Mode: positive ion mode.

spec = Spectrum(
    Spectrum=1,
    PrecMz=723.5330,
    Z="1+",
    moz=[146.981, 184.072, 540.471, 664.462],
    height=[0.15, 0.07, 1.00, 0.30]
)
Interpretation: Lipid SM 34:2;O2 (C39H77N2O6P, [M+Na]+); chains and positions are not fixed. tR 2718 s.
Peak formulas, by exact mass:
- 664.462: C36H68NNaO6P+ (loss of C3H9N)
- 540.471: C34H63NNaO2+
- 146.981: C2H5NaO4P+

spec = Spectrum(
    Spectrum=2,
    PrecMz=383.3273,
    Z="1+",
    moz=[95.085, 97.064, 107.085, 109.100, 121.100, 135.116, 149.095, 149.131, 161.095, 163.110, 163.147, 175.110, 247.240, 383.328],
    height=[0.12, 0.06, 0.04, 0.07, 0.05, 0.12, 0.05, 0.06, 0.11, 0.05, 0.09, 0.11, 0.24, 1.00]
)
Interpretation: Level 2: C27H42O | [M+H]+ | CC(C)CCCC(C)C1CCC2C3=CC=C4CC(=O)CCC4(C)C3CCC21C Regioisomers cannot be ruled out by MS2. tR 2757 s.
Peak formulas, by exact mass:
- 383.328: precursor
- 247.240: C18H31+
- 175.110: C12H15O+
- 163.147: C12H19+
- 163.110: C11H15O+
- 161.095: C11H13O+
- 149.131: C11H17+
- 149.095: C10H13O+
- 135.116: C10H15+
- 121.100: C9H13+
- 109.100: C8H13+
- 107.085: C8H11+
- 97.064: C6H9O+
- 95.085: C7H11+

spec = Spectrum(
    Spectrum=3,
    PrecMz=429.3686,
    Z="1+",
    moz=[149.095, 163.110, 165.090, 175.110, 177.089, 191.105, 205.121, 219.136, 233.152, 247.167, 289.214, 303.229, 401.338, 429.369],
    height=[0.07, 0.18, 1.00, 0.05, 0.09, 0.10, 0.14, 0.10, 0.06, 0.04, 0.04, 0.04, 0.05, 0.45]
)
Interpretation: Composition C29H49O2+; not identified further. Likely class: Prenol lipids. tR 2759 s.
Peak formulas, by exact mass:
- 429.369: precursor
- 401.338: C27H45O2+ (loss of C2H4)
- 303.229: C20H31O2+
- 289.214: C19H29O2+
- 233.152: C15H21O2+
- 219.136: C14H19O2+
- 205.121: C13H17O2+
- 191.105: C12H15O2+
- 177.089: C11H13O2+
- 175.110: C12H15O+
- 165.090: C10H13O2+
- 163.110: C11H15O+
- 149.095: C10H13O+

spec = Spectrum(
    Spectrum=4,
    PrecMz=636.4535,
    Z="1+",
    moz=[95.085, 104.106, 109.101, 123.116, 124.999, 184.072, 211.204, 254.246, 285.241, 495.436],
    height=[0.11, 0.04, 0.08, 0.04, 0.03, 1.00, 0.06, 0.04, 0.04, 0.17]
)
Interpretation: Composition C33H67NO8P+; not identified further. Likely class: Glycerophospholipids. tR 2768 s.
Peak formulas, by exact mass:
- 495.436: C31H59O4+
- 285.241: C17H33O3+
- 254.246: C16H32NO+
- 211.204: C14H27O+
- 184.072: C5H15NO4P+
- 123.116: C9H15+
- 109.101: C8H13+
- 95.085: C7H11+

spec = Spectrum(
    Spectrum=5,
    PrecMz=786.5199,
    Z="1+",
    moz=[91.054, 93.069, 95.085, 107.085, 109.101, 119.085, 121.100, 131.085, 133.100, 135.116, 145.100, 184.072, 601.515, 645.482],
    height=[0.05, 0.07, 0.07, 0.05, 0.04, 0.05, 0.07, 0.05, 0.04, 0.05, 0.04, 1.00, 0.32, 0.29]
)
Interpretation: [M+H]+ of PS 36:3, C42H76NO10P (rule-based lipid annotation). tR 2770 s.
Peak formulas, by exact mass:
- 645.482: C36H70O7P+
- 601.515: C39H69O4+
- 135.116: C10H15+
- 133.100: C10H13+
- 131.085: C10H11+
- 121.100: C9H13+
- 119.085: C9H11+
- 109.101: C8H13+
- 107.085: C8H11+
- 95.085: C7H11+
- 93.069: C7H9+
- 91.054: C7H7+

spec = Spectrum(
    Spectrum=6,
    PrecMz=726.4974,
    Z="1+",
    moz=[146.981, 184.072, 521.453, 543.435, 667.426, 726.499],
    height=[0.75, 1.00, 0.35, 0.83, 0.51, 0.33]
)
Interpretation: Composition C38H74NNaO8P+; not identified further. Likely class: Glycerophospholipids. tR 2771 s.
Peak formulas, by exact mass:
- 726.499: precursor
- 667.426: C35H65NaO8P+ (loss of C3H9N)
- 146.981: C2H5NaO4P+

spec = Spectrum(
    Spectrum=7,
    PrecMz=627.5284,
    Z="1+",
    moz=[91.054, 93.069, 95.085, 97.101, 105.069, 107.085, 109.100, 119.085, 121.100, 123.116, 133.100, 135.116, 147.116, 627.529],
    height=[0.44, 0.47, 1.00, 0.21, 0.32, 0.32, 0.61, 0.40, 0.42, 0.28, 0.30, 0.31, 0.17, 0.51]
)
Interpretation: Ion C41H71O4+, likely [M+H-H2O]+ of C41H72O5; structure open. Likely class: Glycerolipids. tR 2785 s.
Peak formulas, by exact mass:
- 627.529: precursor
- 147.116: C11H15+
- 135.116: C10H15+
- 133.100: C10H13+
- 123.116: C9H15+
- 121.100: C9H13+
- 119.085: C9H11+
- 109.100: C8H13+
- 107.085: C8H11+
- 105.069: C8H9+
- 97.101: C7H13+
- 95.085: C7H11+
- 93.069: C7H9+
- 91.054: C7H7+

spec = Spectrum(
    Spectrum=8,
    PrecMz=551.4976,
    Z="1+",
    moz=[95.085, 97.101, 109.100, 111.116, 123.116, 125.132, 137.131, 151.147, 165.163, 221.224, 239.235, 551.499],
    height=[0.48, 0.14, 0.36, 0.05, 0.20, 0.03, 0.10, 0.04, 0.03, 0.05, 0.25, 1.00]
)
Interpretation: Composition C35H67O4+; not identified further. Likely class: Glycerolipids. tR 2828 s.
Peak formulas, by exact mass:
- 551.499: precursor
- 239.235: C16H31O+
- 221.224: C16H29+
- 165.163: C12H21+
- 151.147: C11H19+
- 137.131: C10H17+
- 125.132: C9H17+
- 123.116: C9H15+
- 111.116: C8H15+
- 109.100: C8H13+
- 97.101: C7H13+
- 95.085: C7H11+

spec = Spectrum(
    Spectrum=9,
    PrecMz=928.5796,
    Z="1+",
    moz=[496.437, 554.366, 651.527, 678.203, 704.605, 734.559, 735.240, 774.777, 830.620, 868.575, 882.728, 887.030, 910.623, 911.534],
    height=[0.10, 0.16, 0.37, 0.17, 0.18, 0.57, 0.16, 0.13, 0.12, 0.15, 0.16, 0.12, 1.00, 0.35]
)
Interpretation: The ion is best explained as C49H87NO13P+. tR 2832 s.
Peak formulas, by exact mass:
- 734.559: C47H77NO3P+
- 704.605: C44H83NO3P+
- 651.527: C36H76O7P+
- 554.366: C30H52NO8+

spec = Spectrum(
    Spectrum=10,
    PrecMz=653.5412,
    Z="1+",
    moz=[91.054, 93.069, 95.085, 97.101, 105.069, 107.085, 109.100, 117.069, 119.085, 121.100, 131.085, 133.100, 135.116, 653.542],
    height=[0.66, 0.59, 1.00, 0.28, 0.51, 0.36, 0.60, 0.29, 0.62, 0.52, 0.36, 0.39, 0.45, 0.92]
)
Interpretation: Composition C43H73O4+; not identified further. Likely class: Glycerolipids. tR 2842 s.
Peak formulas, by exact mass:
- 653.542: precursor
- 135.116: C10H15+
- 133.100: C10H13+
- 131.085: C10H11+
- 121.100: C9H13+
- 119.085: C9H11+
- 117.069: C9H9+
- 109.100: C8H13+
- 107.085: C8H11+
- 105.069: C8H9+
- 97.101: C7H13+
- 95.085: C7H11+
- 93.069: C7H9+
- 91.054: C7H7+

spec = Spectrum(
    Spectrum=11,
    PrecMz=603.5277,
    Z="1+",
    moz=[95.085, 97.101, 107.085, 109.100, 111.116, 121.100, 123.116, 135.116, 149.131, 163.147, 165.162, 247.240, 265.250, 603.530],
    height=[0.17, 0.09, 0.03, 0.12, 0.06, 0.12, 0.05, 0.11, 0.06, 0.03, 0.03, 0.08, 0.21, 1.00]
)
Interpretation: Ion C39H71O4+, likely [M+H-H2O]+ of C39H72O5; structure open. Likely class: Glycerolipids. tR 2848 s.
Peak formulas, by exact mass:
- 603.530: precursor
- 265.250: C18H33O+
- 247.240: C18H31+
- 165.162: C12H21+
- 163.147: C12H19+
- 149.131: C11H17+
- 135.116: C10H15+
- 123.116: C9H15+
- 121.100: C9H13+
- 111.116: C8H15+
- 109.100: C8H13+
- 107.085: C8H11+
- 97.101: C7H13+
- 95.085: C7H11+

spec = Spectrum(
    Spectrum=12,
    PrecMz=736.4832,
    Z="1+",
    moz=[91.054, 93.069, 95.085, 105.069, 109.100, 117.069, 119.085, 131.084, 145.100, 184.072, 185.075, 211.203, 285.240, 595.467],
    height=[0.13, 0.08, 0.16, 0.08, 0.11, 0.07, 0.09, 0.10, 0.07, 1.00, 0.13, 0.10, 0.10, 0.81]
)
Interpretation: Composition C41H71NO8P+; not identified further. Likely class: Glycerophospholipids. tR 2859 s.
Peak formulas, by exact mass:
- 595.467: C39H63O4+
- 285.240: C17H33O3+
- 211.203: C14H27O+
- 184.072: C5H15NO4P+
- 145.100: C11H13+
- 131.084: C10H11+
- 119.085: C9H11+
- 117.069: C9H9+
- 109.100: C8H13+
- 105.069: C8H9+
- 95.085: C7H11+
- 93.069: C7H9+
- 91.054: C7H7+

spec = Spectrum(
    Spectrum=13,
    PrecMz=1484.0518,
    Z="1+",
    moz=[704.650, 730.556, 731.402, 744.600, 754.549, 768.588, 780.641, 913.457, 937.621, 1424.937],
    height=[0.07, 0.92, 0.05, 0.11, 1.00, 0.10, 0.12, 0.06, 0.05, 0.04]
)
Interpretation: Unknown. tR 2887 s.

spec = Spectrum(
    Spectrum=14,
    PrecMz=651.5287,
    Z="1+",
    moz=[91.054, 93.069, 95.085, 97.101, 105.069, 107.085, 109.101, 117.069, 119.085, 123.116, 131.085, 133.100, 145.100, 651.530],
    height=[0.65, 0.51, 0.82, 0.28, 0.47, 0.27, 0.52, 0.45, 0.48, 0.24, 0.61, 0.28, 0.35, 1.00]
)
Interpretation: Ion C43H71O4+, likely [M+H-H2O]+ of C43H72O5; structure open. Likely class: Glycerolipids. tR 2894 s.
Peak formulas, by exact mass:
- 651.530: precursor
- 145.100: C11H13+
- 133.100: C10H13+
- 131.085: C10H11+
- 123.116: C9H15+
- 119.085: C9H11+
- 117.069: C9H9+
- 109.101: C8H13+
- 107.085: C8H11+
- 105.069: C8H9+
- 97.101: C7H13+
- 95.085: C7H11+
- 93.069: C7H9+
- 91.054: C7H7+

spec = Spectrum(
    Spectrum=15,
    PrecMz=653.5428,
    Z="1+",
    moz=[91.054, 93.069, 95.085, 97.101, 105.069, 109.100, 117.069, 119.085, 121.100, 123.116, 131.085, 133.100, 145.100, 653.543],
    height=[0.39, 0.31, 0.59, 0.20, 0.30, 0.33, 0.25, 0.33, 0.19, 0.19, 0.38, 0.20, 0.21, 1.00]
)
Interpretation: Composition C43H73O4+; not identified further. Likely class: Glycerolipids. tR 2903 s.
Peak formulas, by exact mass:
- 653.543: precursor
- 145.100: C11H13+
- 133.100: C10H13+
- 131.085: C10H11+
- 123.116: C9H15+
- 121.100: C9H13+
- 119.085: C9H11+
- 117.069: C9H9+
- 109.100: C8H13+
- 105.069: C8H9+
- 97.101: C7H13+
- 95.085: C7H11+
- 93.069: C7H9+
- 91.054: C7H7+

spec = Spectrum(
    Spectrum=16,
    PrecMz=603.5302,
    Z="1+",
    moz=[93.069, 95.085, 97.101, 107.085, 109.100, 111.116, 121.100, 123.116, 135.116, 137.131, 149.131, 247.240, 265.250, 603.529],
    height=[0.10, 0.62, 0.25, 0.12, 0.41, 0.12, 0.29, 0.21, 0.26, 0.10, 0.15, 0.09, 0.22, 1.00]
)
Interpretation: Ion C39H71O4+, likely [M+H-H2O]+ of C39H72O5; structure open. Likely class: Glycerolipids. tR 2910 s.
Peak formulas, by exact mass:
- 603.529: precursor
- 265.250: C18H33O+
- 247.240: C18H31+
- 149.131: C11H17+
- 137.131: C10H17+
- 135.116: C10H15+
- 123.116: C9H15+
- 121.100: C9H13+
- 111.116: C8H15+
- 109.100: C8H13+
- 107.085: C8H11+
- 97.101: C7H13+
- 95.085: C7H11+
- 93.069: C7H9+

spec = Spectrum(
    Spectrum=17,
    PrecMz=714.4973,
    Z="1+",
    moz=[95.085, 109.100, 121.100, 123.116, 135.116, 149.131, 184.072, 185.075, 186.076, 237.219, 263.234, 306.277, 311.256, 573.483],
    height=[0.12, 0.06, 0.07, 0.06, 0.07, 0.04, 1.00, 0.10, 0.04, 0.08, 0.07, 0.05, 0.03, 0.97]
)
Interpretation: Composition C39H73NO8P+; not identified further. Likely class: Glycerophospholipids. tR 2988 s.
Peak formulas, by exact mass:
- 573.483: C37H65O4+
- 306.277: C20H36NO+
- 263.234: C18H31O+
- 237.219: C16H29O+
- 184.072: C5H15NO4P+
- 149.131: C11H17+
- 135.116: C10H15+
- 123.116: C9H15+
- 121.100: C9H13+
- 109.100: C8H13+
- 95.085: C7H11+

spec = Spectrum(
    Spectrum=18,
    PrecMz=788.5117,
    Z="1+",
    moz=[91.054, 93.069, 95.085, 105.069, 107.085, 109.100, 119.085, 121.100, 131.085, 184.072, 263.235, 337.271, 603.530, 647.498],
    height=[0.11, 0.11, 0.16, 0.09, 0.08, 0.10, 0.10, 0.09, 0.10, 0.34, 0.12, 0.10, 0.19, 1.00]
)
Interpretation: Composition C45H75NO8P+; not identified further. Likely class: Glycerophospholipids. tR 2990 s.
Peak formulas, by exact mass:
- 647.498: C43H67O4+
- 603.530: C39H71O4+
- 337.271: C21H37O3+
- 263.235: C18H31O+
- 184.072: C5H15NO4P+
- 131.085: C10H11+
- 121.100: C9H13+
- 119.085: C9H11+
- 109.100: C8H13+
- 107.085: C8H11+
- 105.069: C8H9+
- 95.085: C7H11+
- 93.069: C7H9+
- 91.054: C7H7+

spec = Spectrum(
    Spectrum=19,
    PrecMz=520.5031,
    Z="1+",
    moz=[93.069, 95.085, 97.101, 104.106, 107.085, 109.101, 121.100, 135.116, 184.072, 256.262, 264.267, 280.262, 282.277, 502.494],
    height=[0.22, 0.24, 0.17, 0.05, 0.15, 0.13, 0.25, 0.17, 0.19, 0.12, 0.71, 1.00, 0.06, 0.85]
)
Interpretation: Head-group and chain ions give ceramide: Cer 18:1;O2/16:0, C34H67NO3, [M+H-H2O]+. tR 3005 s.
Peak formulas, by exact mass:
- 502.494: C34H64NO+ (loss of H2O)
- 282.277: C18H36NO+
- 280.262: C18H34NO+
- 264.267: C18H34N+
- 256.262: C16H34NO+
- 135.116: C10H15+
- 121.100: C9H13+
- 109.101: C8H13+
- 107.085: C8H11+
- 97.101: C7H13+
- 95.085: C7H11+
- 93.069: C7H9+

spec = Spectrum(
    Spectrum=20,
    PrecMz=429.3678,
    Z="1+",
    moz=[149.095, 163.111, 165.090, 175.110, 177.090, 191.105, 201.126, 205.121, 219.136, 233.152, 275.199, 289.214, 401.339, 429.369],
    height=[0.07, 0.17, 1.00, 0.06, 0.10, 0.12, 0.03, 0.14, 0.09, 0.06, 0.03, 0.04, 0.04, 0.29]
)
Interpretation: Composition C29H49O2+; not identified further. Likely class: Prenol lipids. tR 3036 s.
Peak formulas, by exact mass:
- 429.369: precursor
- 401.339: C27H45O2+ (loss of C2H4)
- 233.152: C15H21O2+
- 219.136: C14H19O2+
- 205.121: C13H17O2+
- 191.105: C12H15O2+
- 177.090: C11H13O2+
- 175.110: C12H15O+
- 165.090: C10H13O2+
- 163.111: C11H15O+
- 149.095: C10H13O+

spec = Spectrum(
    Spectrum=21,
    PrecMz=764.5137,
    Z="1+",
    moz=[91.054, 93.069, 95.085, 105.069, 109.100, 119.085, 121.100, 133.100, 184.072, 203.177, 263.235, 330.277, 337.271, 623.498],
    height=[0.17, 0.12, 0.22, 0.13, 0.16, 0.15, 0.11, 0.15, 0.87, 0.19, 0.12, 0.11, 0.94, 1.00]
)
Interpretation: Composition C43H75NO8P+; not identified further. Likely class: Glycerophospholipids. tR 3044 s.
Peak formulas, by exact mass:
- 623.498: C41H67O4+
- 337.271: C21H37O3+
- 330.277: C22H36NO+
- 263.235: C18H31O+
- 203.177: C15H23+
- 184.072: C5H15NO4P+
- 133.100: C10H13+
- 121.100: C9H13+
- 119.085: C9H11+
- 109.100: C8H13+
- 105.069: C8H9+
- 95.085: C7H11+
- 93.069: C7H9+
- 91.054: C7H7+

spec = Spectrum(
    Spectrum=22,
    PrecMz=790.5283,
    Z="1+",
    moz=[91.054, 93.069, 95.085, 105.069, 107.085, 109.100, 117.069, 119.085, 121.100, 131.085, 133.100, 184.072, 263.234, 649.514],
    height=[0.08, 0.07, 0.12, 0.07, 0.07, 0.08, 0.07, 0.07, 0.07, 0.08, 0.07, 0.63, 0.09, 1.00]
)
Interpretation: Composition C45H77NO8P+; not identified further. Likely class: Glycerophospholipids. tR 3061 s.
Peak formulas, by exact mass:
- 649.514: C43H69O4+
- 263.234: C18H31O+
- 184.072: C5H15NO4P+
- 133.100: C10H13+
- 131.085: C10H11+
- 121.100: C9H13+
- 119.085: C9H11+
- 117.069: C9H9+
- 109.100: C8H13+
- 107.085: C8H11+
- 105.069: C8H9+
- 95.085: C7H11+
- 93.069: C7H9+
- 91.054: C7H7+

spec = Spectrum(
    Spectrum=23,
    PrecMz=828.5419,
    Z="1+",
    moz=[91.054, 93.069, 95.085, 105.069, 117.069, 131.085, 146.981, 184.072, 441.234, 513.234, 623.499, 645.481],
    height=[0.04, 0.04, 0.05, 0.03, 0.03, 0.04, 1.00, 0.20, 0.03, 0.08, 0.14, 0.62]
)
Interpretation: Lipid PC 38:6 (C46H80NO8P, [M+Na]+); chains and positions are not fixed. tR 3083 s.
Peak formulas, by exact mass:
- 513.234: C27H39NaO6P+
- 146.981: C2H5NaO4P+
- 95.085: C7H11+
- 91.054: C7H7+

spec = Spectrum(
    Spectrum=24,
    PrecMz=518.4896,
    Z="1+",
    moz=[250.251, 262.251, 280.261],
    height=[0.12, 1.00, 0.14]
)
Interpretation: Composition C34H64NO2+; not identified further. tR 3141 s.
Peak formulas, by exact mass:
- 280.261: C18H34NO+
- 262.251: C18H32N+
- 250.251: C17H32N+

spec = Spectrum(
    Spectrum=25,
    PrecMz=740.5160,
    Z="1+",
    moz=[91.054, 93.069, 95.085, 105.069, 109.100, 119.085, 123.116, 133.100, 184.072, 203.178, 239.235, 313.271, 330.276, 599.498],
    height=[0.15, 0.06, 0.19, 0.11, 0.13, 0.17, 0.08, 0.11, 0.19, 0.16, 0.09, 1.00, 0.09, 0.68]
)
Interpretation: Composition C41H75NO8P+; not identified further. Likely class: Glycerophospholipids. tR 3174 s.
Peak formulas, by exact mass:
- 599.498: C39H67O4+
- 330.276: C22H36NO+
- 313.271: C19H37O3+
- 239.235: C16H31O+
- 203.178: C15H23+
- 184.072: C5H15NO4P+
- 133.100: C10H13+
- 123.116: C9H15+
- 119.085: C9H11+
- 109.100: C8H13+
- 105.069: C8H9+
- 95.085: C7H11+
- 93.069: C7H9+
- 91.054: C7H7+

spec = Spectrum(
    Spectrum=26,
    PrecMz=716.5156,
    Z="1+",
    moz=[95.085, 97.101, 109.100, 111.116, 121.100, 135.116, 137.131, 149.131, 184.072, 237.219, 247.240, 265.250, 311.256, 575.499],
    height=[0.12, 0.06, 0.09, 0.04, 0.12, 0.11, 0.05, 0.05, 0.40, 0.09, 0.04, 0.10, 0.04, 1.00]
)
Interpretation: Composition C39H75NO8P+; not identified further. Likely class: Glycerophospholipids. tR 3174 s.
Peak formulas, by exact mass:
- 575.499: C37H67O4+
- 265.250: C18H33O+
- 247.240: C18H31+
- 237.219: C16H29O+
- 184.072: C5H15NO4P+
- 149.131: C11H17+
- 137.131: C10H17+
- 135.116: C10H15+
- 121.100: C9H13+
- 111.116: C8H15+
- 109.100: C8H13+
- 97.101: C7H13+
- 95.085: C7H11+

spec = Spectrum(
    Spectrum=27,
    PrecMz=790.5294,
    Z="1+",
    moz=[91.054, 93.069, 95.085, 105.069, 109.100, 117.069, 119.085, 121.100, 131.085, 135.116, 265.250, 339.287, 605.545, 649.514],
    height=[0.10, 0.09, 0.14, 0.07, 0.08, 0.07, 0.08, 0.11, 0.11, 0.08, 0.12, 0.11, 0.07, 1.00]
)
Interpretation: PE 40:7, C45H76NO8P, [M+H]+; phosphatidylethanolamine by its class-specific fragments. tR 3181 s.
Peak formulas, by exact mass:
- 649.514: C43H69O4+
- 605.545: C39H73O4+
- 339.287: C21H39O3+
- 265.250: C18H33O+
- 135.116: C10H15+
- 131.085: C10H11+
- 121.100: C9H13+
- 119.085: C9H11+
- 117.069: C9H9+
- 109.100: C8H13+
- 105.069: C8H9+
- 95.085: C7H11+
- 93.069: C7H9+
- 91.054: C7H7+

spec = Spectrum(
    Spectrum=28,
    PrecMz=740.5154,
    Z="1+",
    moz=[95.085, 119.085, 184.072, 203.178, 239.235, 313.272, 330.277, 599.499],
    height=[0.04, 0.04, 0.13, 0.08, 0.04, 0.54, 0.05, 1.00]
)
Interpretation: Composition C41H75NO8P+; not identified further. Likely class: Glycerophospholipids. tR 3233 s.
Peak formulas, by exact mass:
- 599.499: C39H67O4+
- 330.277: C22H36NO+
- 313.272: C19H37O3+
- 203.178: C15H23+
- 184.072: C5H15NO4P+
- 95.085: C7H11+

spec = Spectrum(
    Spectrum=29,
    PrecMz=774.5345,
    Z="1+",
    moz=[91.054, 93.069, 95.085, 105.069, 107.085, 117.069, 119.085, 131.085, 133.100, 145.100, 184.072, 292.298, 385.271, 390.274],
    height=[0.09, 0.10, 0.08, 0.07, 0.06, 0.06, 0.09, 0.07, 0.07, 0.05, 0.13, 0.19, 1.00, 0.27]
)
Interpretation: Composition C45H77NO7P+; not identified further. Likely class: Glycerophospholipids. tR 3272 s.
Peak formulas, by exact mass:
- 390.274: C20H41NO4P+
- 385.271: C25H37O3+
- 292.298: C20H38N+
- 184.072: C5H15NO4P+
- 145.100: C11H13+
- 133.100: C10H13+
- 131.085: C10H11+
- 119.085: C9H11+
- 117.069: C9H9+
- 107.085: C8H11+
- 105.069: C8H9+
- 95.085: C7H11+
- 93.069: C7H9+
- 91.054: C7H7+

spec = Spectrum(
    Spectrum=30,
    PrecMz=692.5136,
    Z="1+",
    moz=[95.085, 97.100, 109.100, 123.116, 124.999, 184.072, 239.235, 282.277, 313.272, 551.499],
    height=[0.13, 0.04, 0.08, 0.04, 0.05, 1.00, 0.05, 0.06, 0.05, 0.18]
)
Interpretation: Composition C37H75NO8P+; not identified further. Likely class: Glycerophospholipids. tR 3320 s.
Peak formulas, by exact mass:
- 551.499: C35H67O4+
- 313.272: C19H37O3+
- 282.277: C18H36NO+
- 239.235: C16H31O+
- 184.072: C5H15NO4P+
- 124.999: C2H6O4P+
- 123.116: C9H15+
- 109.100: C8H13+
- 95.085: C7H11+

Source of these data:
Sample origin: Mus musculus
Run details: method: LC-MS/MS lipidomics, HSS T3 column, Velos Orbitrap, positive mode; material: lung; strain: C57BL/6J
Title: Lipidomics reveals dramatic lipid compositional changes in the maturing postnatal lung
